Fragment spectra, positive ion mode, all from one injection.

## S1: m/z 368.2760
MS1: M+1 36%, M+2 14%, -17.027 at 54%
strong (>30%): 85.029 [C4H5O2+]
medium (5-30%): 60.081 [C3H10N+] 91.952 189.164 [C14H21+]
weak (<5%): 278.010 322.823
Call: Composition C21H38NO4+; not identified further. Class: Fatty Acyls. RT = 107 s Collision energy 27.5.

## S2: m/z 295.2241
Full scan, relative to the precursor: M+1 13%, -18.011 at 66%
strong (>30%): 277.217 [C18H29O2+ (H2O lost)] 295.227 [C18H31O3+ (precursor)]
medium (5-30%): 71.086 [C5H11+] 81.070 [C6H9+] 83.086 [C6H11+] 85.101 [C6H13+] 93.070 [C7H9+] 95.086 [C7H11+] 97.101 [C7H13+] 99.081 [C6H11O+] 107.086 [C8H11+] 109.102 [C8H13+] 113.096 [C7H13O+] 119.086 [C9H11+] 121.102 [C9H13+] 135.117 [C10H15+] 147.117 [C11H15+] 151.113 [C10H15O+] 165.128 [C11H17O+] 259.206 [C18H27O+ (2 H2O lost)]
weak (<5%): 67.055 [C5H7+] 91.953 105.070 [C8H9+] 125.097 [C8H13O+] 149.098 179.143 [C12H19O+] 185.872 189.113
Call: Composition C18H31O3+; not identified further. RT = 120 s Collision energy 27.5.

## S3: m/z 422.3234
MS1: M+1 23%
strong (>30%): 85.029 [C4H5O2+] 422.327 [C25H44NO4+ (precursor)]
medium (5-30%): 60.081 [C3H10N+] 67.055 [C5H7+] 81.070 [C6H9+] 91.950 91.955 95.086 [C7H11+] 102.077 109.102 [C8H13+] 123.117 [C9H15+] 145.100
weak (<5%): 155.122
Call: Composition C25H44NO4+; not identified further. Class: Fatty Acyls. RT = 132 s Collision energy 27.5.

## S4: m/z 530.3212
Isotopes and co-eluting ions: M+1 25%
strong (>30%): 104.107 [C5H14NO+] 184.074 [C5H15NO4P+]
medium (5-30%): 86.097 [C5H12N+] 91.949 91.954 530.320 [C27H49NO7P+ (precursor)]
weak (<5%): 112.145 336.932 368.694 443.864
Call: [M+H]+ of LPC 19:4, C27H48NO7P (rule-based lipid annotation). The chain is known only by its carbons and double bonds. RT = 137 s Collision energy 27.5.

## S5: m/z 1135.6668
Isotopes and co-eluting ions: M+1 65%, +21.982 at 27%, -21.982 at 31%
strong (>30%): 104.107 [C5H14NO+] 184.074 [C5H15NO4P+] 568.341
medium (5-30%): 86.097 [C5H12N+] 550.331
Call: Composition C60H101N2O14P2+; not identified further. RT = 148 s Collision energy 27.5.

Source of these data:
Species: Mus musculus
Mass spectrometer: Thermo Q Exactive Orbitrap
Treatment: vehicle
Medium: control diet
Material: blood plasma
Sample: diet: ctrl; sample source: Plasma
Project: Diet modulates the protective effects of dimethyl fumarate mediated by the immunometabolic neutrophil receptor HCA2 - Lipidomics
